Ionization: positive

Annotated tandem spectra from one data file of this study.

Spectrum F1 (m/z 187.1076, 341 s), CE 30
TOP (> 70 %): [187.1076 [C8H15N2O3+ (precursor)]]
HIGH (30–70 %): [82.0652 [C5H8N+],128.0706 [C6H10NO2+ (loss of C2H5NO)],141.1022 [C7H13N2O+ (loss of CH2O2)]]
MID (10–30 %): [99.0917 [C5H11N2+ (loss of C3H4O3)],123.0916 [C7H11N2+ (loss of CH2O2 + H2O)],170.0811 [C8H12NO3+ (loss of NH3)]]
LOW (≤ 10 %): [55.0543,72.0808 [C4H10N+],74.0237 [C2H4NO2+],84.0445,88.0216,100.0757 [C5H10NO+ (loss of C3H5NO2)],124.0757 [C7H10NO+ (loss of CH5NO2)],141.0659 [C6H9N2O2+ (loss of C2H6O)],142.0862 [C7H12NO2+ (loss of CH3NO)],145.0971 [C6H13N2O2+ (loss of C2H2O)],152.0621]
Annotation: The ion is C8H15N2O3+. Class: Carboxylic acids and derivatives.

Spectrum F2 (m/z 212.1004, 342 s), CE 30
TOP (> 70 %): [212.1013 [C7H15N3NaO3+ (precursor)]]
HIGH (30–70 %): [167.0791 [C6H12N2NaO2+ (loss of CH3NO)]]
MID (10–30 %): [72.0808 [C4H10N+],124.0869 [C6H10N3+ (loss of CH5NaO3)]]
LOW (≤ 10 %): [70.0652 [C4H8N+],109.0760 [C6H9N2+],110.0964 [C7H12N+],124.0757 [C7H10NO+ (loss of H5N2NaO2)],126.0913 [C7H12NO+ (loss of H3N2NaO2)],143.1179 [C7H15N2O+ (loss of NNaO2)],152.0682 [C6H11NNaO2+ (loss of CH4N2O)],166.0866,166.0975,169.0948 [C6H14N2NaO2+ (loss of HNCO)],170.0923 [C7H12N3O2+ (loss of H3NaO)],184.0968,195.0741 [C7H12N2NaO3+ (loss of NH3)],195.1491]
Annotation: C7H15N3NaO3+; most likely C7H15N3O3 as [M+Na]+. No structure assigned. Class: Carboxylic acids and derivatives. Another ion of the same compound would help confirm this.

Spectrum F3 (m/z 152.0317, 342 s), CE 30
TOP (> 70 %): [88.0394 [C3H6NO2+ (loss of C2HNaO)]]
MID (10–30 %): [42.0338 [C2H4N+]]
LOW (≤ 10 %): [58.0653,81.0336,89.0473,106.0320,110.0713,124.0757,124.0868,134.0600,152.0313 [C5H7NNaO3+ (precursor)]]
Annotation: The ion is C5H7NNaO3+. Another ion of the same compound would help confirm this.

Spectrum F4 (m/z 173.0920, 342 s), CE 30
TOP (> 70 %): [84.0809 [C5H10N+ (loss of C2H3NO3)],127.0865 [C6H11N2O+ (loss of CH2O2)]]
HIGH (30–70 %): [173.0919 [C7H13N2O3+ (precursor)]]
MID (10–30 %): [82.0652 [C5H8N+ (loss of C2H5NO3)],98.0601,100.0757 [C5H10NO+ (loss of C2H3NO2)],128.0705 [C6H10NO2+ (loss of CH3NO)]]
LOW (≤ 10 %): [56.0495,67.0543 [C5H7+],70.0652,84.0445,98.9842,110.0600 [C6H8NO+ (loss of CH5NO2)],116.0706,127.0502,156.0654 [C7H10NO3+ (loss of NH3)]]
Annotation: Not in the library, but it fragments like N2-Formyl Lysine (NCCCCC(N=CO)C(=O)O) offset by -2.0157 = -H2. Formula C7H12N2O3, [M+H]+. The formula is firmer than the structure.

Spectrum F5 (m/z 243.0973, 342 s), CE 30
TOP (> 70 %): [132.0655 [C5H10NO3+],243.0973 [C10H15N2O5+ (precursor)]]
HIGH (30–70 %): [70.0652 [C4H8N+],84.0445 [C4H6NO+],86.0601 [C4H8NO+],128.0818]
MID (10–30 %): [116.0705 [C5H10NO2+]]
LOW (≤ 10 %): [58.0652 [C3H8N+],68.0495 [C4H6N+],100.0869,150.0660,180.1131,197.0919 [C9H13N2O3+ (loss of CH2O2)],198.1236,215.0814,225.0869 [C10H13N2O4+ (loss of H2O)],226.8464,226.8493]
Annotation: The ion is C10H15N2O5+. Class: Carboxylic acids and derivatives.

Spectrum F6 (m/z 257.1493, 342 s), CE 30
TOP (> 70 %): [84.0808 [C5H10N+],239.1388 [C12H19N2O3+ (loss of H2O)]]
HIGH (30–70 %): [257.1497 [C12H21N2O4+ (precursor)]]
MID (10–30 %): [130.0862 [C6H12NO2+],194.1175 [C11H16NO2+ (loss of CH5NO2)]]
LOW (≤ 10 %): [67.0542,82.0651,85.0648,95.0492,108.0444,110.0599 [C6H8NO+],124.0756,125.0710,128.0704 [C6H10NO2+],176.1069 [C11H14NO+ (loss of CH7NO3)],182.0642,222.1124 [C12H16NO3+ (loss of H2O + NH3)],226.8546]
Annotation: Level 3: related to the [M+H]+ ion of Furosine, NC(CCCCNCC(=O)c1ccco1)C(=O)O, with +H2 (+2.0157 Da). So [M+H]+ of C12H20N2O4. The formula is firmer than the structure.

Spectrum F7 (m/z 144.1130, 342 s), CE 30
TOP (> 70 %): [84.0809 [C5H10N+ (loss of CH4N2O)]]
HIGH (30–70 %): [58.0652 [C3H8N+ (loss of C3H6N2O)],98.0601 [C5H8NO+ (loss of CH6N2)]]
MID (10–30 %): [97.0285,98.0964,127.0866 [C6H11N2O+ (loss of NH3)]]
Annotation: The ion is C6H14N3O+.

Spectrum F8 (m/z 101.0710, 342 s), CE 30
TOP (> 70 %): [84.0445 [C4H6NO+ (loss of NH3)]]
MID (10–30 %): [101.0709 [C4H9N2O+ (precursor)]]
LOW (≤ 10 %): [56.0495 [C3H6N+ (loss of CH3NO)]]
Annotation: The ion is C4H9N2O+. May be an in-source fragment.

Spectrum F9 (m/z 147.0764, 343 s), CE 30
TOP (> 70 %): [84.0444 [C4H6NO+ (loss of CH5NO2)],130.0498 [C5H8NO3+ (loss of NH3)]]
HIGH (30–70 %): [147.0764 [C5H11N2O3+ (precursor)]]
MID (10–30 %): [83.0686,84.0808]
LOW (≤ 10 %): [82.0652,101.0168,101.0709 [C4H9N2O+ (loss of CH2O2)],101.0790,102.0550 [C4H8NO2+ (loss of CH3NO)],123.9643,129.0739,130.0862]
Annotation: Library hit: Glutamine; C5H10N2O3; [M+H]+; N=C(O)CCC(N)C(=O)O. Belongs to Organic acids and derivatives > Carboxylic acids and derivatives.

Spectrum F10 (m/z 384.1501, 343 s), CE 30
TOP (> 70 %): [138.0549 [C7H8NO2+]]
HIGH (30–70 %): [126.0549 [C6H8NO2+],168.0654 [C8H10NO3+],204.0866 [C8H14NO5+]]
MID (10–30 %): [84.0445 [C4H6NO+],110.0713,144.0656 [C6H10NO3+],156.0771,186.0760 [C8H12NO4+],208.1334 [C12H18NO2+],222.0971 [C8H16NO6+],226.8386,226.8437,226.8463,226.8545,226.8569,366.1391 [C14H24NO10+ (loss of H2O)],384.1507 [C14H26NO11+ (precursor)]]
Annotation: The ion is C14H26NO11+. Class: Organooxygen compounds.

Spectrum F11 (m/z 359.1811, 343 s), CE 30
TOP (> 70 %): [165.1387 [C10H17N2+]]
HIGH (30–70 %): [70.0652 [C4H8N+],84.0809 [C5H10N+],341.1710 [C16H25N2O6+ (loss of H2O)],359.1815 [C16H27N2O7+ (precursor)]]
MID (10–30 %): [71.0686,72.0809 [C4H10N+],73.0843,85.0842,122.0964 [C8H12N+],124.0757 [C7H10NO+],134.0967 [C9H12N+],142.0863 [C7H12NO2+],143.0896,166.1226 [C10H16NO+],230.1586,231.1604]
LOW (≤ 10 %): [298.1285 [C14H20NO6+ (loss of C2H7NO)]]
Annotation: Ion formula probably C16H27N2O7+.

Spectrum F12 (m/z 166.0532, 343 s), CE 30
TOP (> 70 %): [74.0237 [C2H4NO2+ (loss of C3H8OS)]]
HIGH (30–70 %): [166.0535 [C5H12NO3S+ (precursor)]]
MID (10–30 %): [56.0495 [C3H6N+],75.0264,102.0550 [C4H8NO2+ (*CCC(N)C(=O)O)],120.0808,149.0267 [C5H9O3S+ (loss of NH3)]]
LOW (≤ 10 %): [67.0543,74.0602 [C3H8NO+ (loss of C2H4O2S)],85.0650,95.0494,113.0599,148.0969,149.0459]
Annotation: Methionine sulfoxide, C5H11NO3S, [M+H]+, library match (level 2). SMILES CS(=O)CCC(N)C(=O)O

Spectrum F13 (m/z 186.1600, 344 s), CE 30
TOP (> 70 %): [70.0652 [C4H8N+],186.1600 [C9H20N3O+ (precursor)]]
MID (10–30 %): [72.0808 [C4H10N+],89.1074 [C4H13N2+ (loss of C5H7NO)],122.0600,138.0550,168.0655,169.1335 [C9H17N2O+ (loss of NH3)]]
LOW (≤ 10 %): [84.0445,96.0444,98.0601,99.0918,100.0758,115.0865,126.0550,144.0656,150.0550,168.1495 [C9H18N3+ (loss of H2O)]]
Annotation: C9H20N3O+; most likely C9H19N3O as [M+H]+. No structure assigned. Class: Carboxylic acids and derivatives.

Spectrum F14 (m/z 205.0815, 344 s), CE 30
TOP (> 70 %): [90.0550 [C3H8NO2+],159.0764 [C6H11N2O3+ (loss of CH2O2)],205.0818 [C7H13N2O5+ (precursor)]]
HIGH (30–70 %): [70.0288 [C3H4NO+],74.0237 [C2H4NO2+],187.1077]
MID (10–30 %): [82.0652 [C5H8N+],88.0394 [C3H6NO2+],128.0706 [C6H10NO2+ (loss of CH3NO3)],141.1022,142.0778,142.0862,152.0621,159.1323,160.0757,170.0726,170.0812,177.0467]
Annotation: C7H13N2O5+; most likely C7H12N2O5 as [M+H]+. No structure assigned.

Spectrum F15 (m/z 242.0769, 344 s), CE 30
TOP (> 70 %): [110.0712 [C5H8N3+]]
HIGH (30–70 %): [156.0767 [C6H10N3O2+ (loss of C3H2O3)],242.0773 [C9H12N3O5+ (precursor)]]
MID (10–30 %): [152.0818 [C7H10N3O+ (loss of C2H2O4)],198.0872 [C8H12N3O3+ (loss of CO2)],224.0665 [C9H10N3O4+ (loss of H2O)]]
LOW (≤ 10 %): [84.0808,95.0604 [C5H7N2+],136.0505,178.0610 [C8H8N3O2+ (loss of CH2O2 + H2O)],180.0767 [C8H10N3O2+ (loss of CH2O3)],182.0560]
Annotation: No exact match. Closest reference: N-Acetylhistidine, CC(=O)NC(Cc1cnc[nH]1)C(=O)O ([M+H]+ 198.0873), shifted by +43.9898 (+CO2). That gives C9H11N3O5 ([M+H]+). Reads as a carboxyl group added. Treat the relationship as a lead only.

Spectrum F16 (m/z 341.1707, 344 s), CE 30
TOP (> 70 %): [165.1385 [C10H17N2+]]
HIGH (30–70 %): [341.1705 [C16H25N2O6+ (precursor)]]
MID (10–30 %): [122.0963 [C8H12N+],134.0963 [C9H12N+]]
LOW (≤ 10 %): [70.0651 [C4H8N+],84.0808,92.0495,178.0533,226.8413,226.8491,226.8538,226.8580,282.1529,296.2944]
Annotation: Ion formula probably C16H25N2O6+.

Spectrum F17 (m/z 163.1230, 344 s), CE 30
TOP (> 70 %): [163.1230 [C10H15N2+ (precursor)]]
HIGH (30–70 %): [94.0652 [C6H8N+ (loss of C4H7N)]]
MID (10–30 %): [120.0807 [C8H10N+ (loss of C2H5N)]]
LOW (≤ 10 %): [60.0445,69.0335,70.0652 [C4H8N+ (loss of C6H7N)],85.0285,98.0317,102.0913,104.0423,118.0861,132.0809,133.0885,134.0964 [C9H12N+ (loss of CH3N)],135.0917,145.0691,146.0965]
Annotation: C10H15N2+; most likely C10H14N2 as [M+H]+. No structure assigned.

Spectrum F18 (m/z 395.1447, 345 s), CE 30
TOP (> 70 %): [395.1448 [C18H23N2O8+ (precursor)]]
HIGH (30–70 %): [176.0705 [C10H10NO2+],219.1126 [C12H15N2O2+]]
MID (10–30 %): [58.0652 [C3H8N+]]
LOW (≤ 10 %): [85.0285 [C4H5O2+],104.1069,148.0392 [C8H6NO2+],162.0913,190.0863,352.1028]
Annotation: C18H23N2O8+; most likely C18H22N2O8 as [M+H]+. No structure assigned.

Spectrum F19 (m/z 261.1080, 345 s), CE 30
TOP (> 70 %): [129.0658 [C5H9N2O2+]]
HIGH (30–70 %): [100.0757 [C5H10NO+],132.0655 [C5H10NO3+],145.1052,243.0974 [C10H15N2O5+ (loss of H2O)],261.1082 [C10H17N2O6+ (precursor)]]
MID (10–30 %): [83.0605 [C4H7N2+],84.0445 [C4H6NO+],84.0808 [C5H10N+],85.0842,86.0601 [C4H8NO+],101.0790,144.1019 [C7H14NO2+],172.1527]
LOW (≤ 10 %): [102.0550 [C4H8NO2+],171.1492,225.0868,226.8453]
Annotation: C10H17N2O6+; most likely C10H16N2O6 as [M+H]+. No structure assigned. Class: Carboxylic acids and derivatives.

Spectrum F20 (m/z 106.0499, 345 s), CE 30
TOP (> 70 %): [60.0444 [C2H6NO+ (loss of CH2O2)]]
HIGH (30–70 %): [106.0498 [C3H8NO3+ (precursor)]]
MID (10–30 %): [88.0394 [C3H6NO2+ (loss of H2O)]]
LOW (≤ 10 %): [42.0338,70.0288]
Annotation: SERINE, NC(CO)C(=O)O; C3H7NO3, [M+H]+. No standard was run. Class: Carboxylic acids and derivatives.
Structure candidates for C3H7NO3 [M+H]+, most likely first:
SERINE, NC(CO)C(=O)O, p=0.92
other, p=0.08

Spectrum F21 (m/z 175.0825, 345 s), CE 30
TOP (> 70 %): [60.0557,175.0824 [C5H11N4O3+ (precursor)]]
HIGH (30–70 %): [70.0652 [C4H8N+],87.0554 [C3H7N2O+ (loss of C2H4N2O2)],112.0757]
MID (10–30 %): [84.0809,116.0342 [C4H6NO3+ (loss of CH5N3)],158.0559 [C5H8N3O3+ (loss of NH3)]]
LOW (≤ 10 %): [70.0288 [C3H4NO+],98.0237 [C4H4NO2+ (loss of CH7N3O)],99.0077,112.0505 [C4H6N3O+ (loss of CH5NO2)],115.0502 [C4H7N2O2+ (loss of CH4N2O)],116.0706,129.1022,130.0862,133.0607 [C4H9N2O3+ (loss of CH2N2)],157.0719 [C5H9N4O2+ (loss of H2O)]]
Annotation: C5H11N4O3+; most likely C5H10N4O3 as [M+H]+. No structure assigned. Class: Carboxylic acids and derivatives.
Structure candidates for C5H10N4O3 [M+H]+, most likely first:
N=C(N)NC(CC(N)=O)C(=O)O (in silico), p=0.14
N=C(N)NC(=O)CC(N)C(=O)O (in silico), p=0.08
other, p=0.78

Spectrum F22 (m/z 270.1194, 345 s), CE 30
TOP (> 70 %): [110.0712 [C5H8N3+]]
HIGH (30–70 %): [156.0767 [C6H10N3O2+],253.0929 [C10H13N4O4+ (loss of NH3)],270.1201 [C10H16N5O4+ (precursor)]]
MID (10–30 %): [207.0875 [C9H11N4O2+ (loss of CH5NO2)],227.1138 [C9H15N4O3+ (loss of HNCO)]]
LOW (≤ 10 %): [84.0809,95.0604 [C5H7N2+],115.0502 [C4H7N2O2+],122.0711 [C6H8N3+],123.0917,164.0818 [C8H10N3O+],180.0769,181.1083 [C8H13N4O+ (loss of C2H3NO3)],210.0870 [C9H12N3O3+ (loss of CH4N2O)],225.1597,226.1184,252.1103]
Annotation: C10H16N5O4+; most likely C10H15N5O4 as [M+H]+. No structure assigned. Class: Carboxylic acids and derivatives.
Structure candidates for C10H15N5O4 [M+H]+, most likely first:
NC(=O)NCCC(=O)NC(Cc1c[nH]cn1)C(=O)O (in silico), p=0.16
other, p=0.84

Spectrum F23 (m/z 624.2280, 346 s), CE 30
TOP (> 70 %): [624.2291 [C29H38NO14+ (precursor)]]
MID (10–30 %): [123.0439 [C7H7O2+],219.0649 [C12H11O4+],221.0805 [C12H13O4+],371.1123 [C20H19O7+],430.1857 [C23H28NO7+],448.1961 [C23H30NO8+]]
LOW (≤ 10 %): [71.0491 [C4H7O+],158.1173 [C8H16NO2+],163.0388 [C9H7O3+],177.0182 [C9H5O4+],191.0701 [C11H11O3+],226.8492,237.0757 [C12H13O5+],266.1021 [C13H16NO5+],278.1377 [C15H20NO4+],343.0815 [C18H15O7+],606.2172 [C29H36NO13+ (loss of H2O)]]
Annotation: The ion is C29H38NO14+.

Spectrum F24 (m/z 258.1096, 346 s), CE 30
TOP (> 70 %): [104.1069 [C5H14NO+]]
HIGH (30–70 %): [258.1097 [C8H21NO6P+ (precursor)]]
MID (10–30 %): [86.0965 [C5H12N+],124.9997 [C2H6O4P+],155.0814,183.0763,184.0732 [C5H15NO4P+ (loss of C3H6O2)]]
LOW (≤ 10 %): [60.0808,84.0808,109.0760,195.0763,241.0816]
Annotation: Precursor ion composition C8H21NO6P+; no structure assigned.

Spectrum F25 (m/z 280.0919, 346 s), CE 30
TOP (> 70 %): [221.0184 [C5H11NaO6P+ (*CCOP(=O)([O-])OCC(O)CO)],280.0921 [C8H20NNaO6P+ (precursor)]]
HIGH (30–70 %): [104.1070 [C5H14NO+ choline],134.0600 [C8H8NO+]]
MID (10–30 %): [86.0965 [C5H12N+]]
LOW (≤ 10 %): [84.0808 [C5H10N+],106.0651,149.0230,151.0865,159.0916,226.8396,226.8431,226.8452,226.8495,226.8524,226.8549,235.1438,262.1283]
Annotation: Glycero-3-phosphocholine, C[N+](C)(C)CCOP(=O)([O-])OCC(O)CO; C8H20NO6P, [M+Na]+. No standard was run. Class: Glycerophospholipids.
Structure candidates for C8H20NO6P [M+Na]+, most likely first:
Glycero-3-phosphocholine, C[N+](C)(C)CCOP(=O)([O-])OCC(O)CO, p=0.92
other, p=0.08

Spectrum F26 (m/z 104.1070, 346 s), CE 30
TOP (> 70 %): [104.1070 [C5H14NO+ (precursor)]]
HIGH (30–70 %): [58.0652 [C3H8N+ (loss of C2H6O)]]
MID (10–30 %): [86.0601]
LOW (≤ 10 %): [56.0495 [C3H6N+ (loss of C2H8O)],60.0808 [C3H10N+ (loss of C2H4O)],69.0335,87.0442]
Annotation: The ion is C5H14NO+. Class: Organonitrogen compounds. May be an in-source fragment.

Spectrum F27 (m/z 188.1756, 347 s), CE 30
TOP (> 70 %): [72.0808 [C4H10N+],84.0809 [C5H10N+],100.0757 [C5H10NO+ (loss of C4H12N2)],188.1756 [C9H22N3O+ (precursor)]]
HIGH (30–70 %): [130.0862,171.1492 [C9H19N2O+ (loss of NH3)]]
MID (10–30 %): [60.0808 [C3H10N+],85.0649,114.0913 [C6H12NO+ (loss of C3H10N2)],117.1022 [C5H13N2O+ (loss of C4H9N)]]
LOW (≤ 10 %): [58.0652 [C3H8N+],84.0445 [C4H6NO+],97.0285,112.1121 [C7H14N+ (loss of C2H8N2O)],142.0863,144.1131,144.1383,183.1492]
Annotation: Level 3: C9H21N3O | [M+H]+ | N1-Acetylspermidine or isomer | CC(=O)NCCCNCCCCN

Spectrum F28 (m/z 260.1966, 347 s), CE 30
TOP (> 70 %): [100.0757 [C5H10NO+],144.1019 [C7H14NO2+],260.1967 [C12H26N3O3+ (precursor)]]
HIGH (30–70 %): [84.0808 [C5H10N+],171.1491 [C9H19N2O+ (loss of C3H7NO2)]]
MID (10–30 %): [86.0601 [C4H8NO+],104.1070 [C5H14NO+],189.0869]
LOW (≤ 10 %): [70.0652,72.0444,72.0808 [C4H10N+],86.0965,127.0502,128.0534,185.0920,226.8434,226.8490,226.8534]
Annotation: C12H26N3O3+; most likely C12H25N3O3 as [M+H]+. No structure assigned. Class: Carboxylic acids and derivatives.
Structure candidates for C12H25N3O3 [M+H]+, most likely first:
CC(=O)NCCCNCCCCNCCC(=O)O (in silico), p=0.22
other, p=0.78

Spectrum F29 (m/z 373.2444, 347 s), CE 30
TOP (> 70 %): [373.2445 [C17H33N4O5+ (precursor)]]
MID (10–30 %): [70.0652 [C4H8N+],88.0758 [C4H10NO+],100.0757 [C5H10NO+],343.2340 [C16H31N4O4+ (loss of CH2O)]]
LOW (≤ 10 %): [58.0652 [C3H8N+],84.0809 [C5H10N+],128.0706 [C6H10NO2+],129.1022 [C6H13N2O+],140.0706 [C7H10NO2+],158.0811 [C7H12NO3+],209.0554,226.8491,226.8526,226.8575,244.1653 [C11H22N3O3+],245.1494 [C11H21N2O4+],314.1711 [C14H24N3O5+ (loss of C3H9N)]]
Annotation: The ion is C17H33N4O5+.
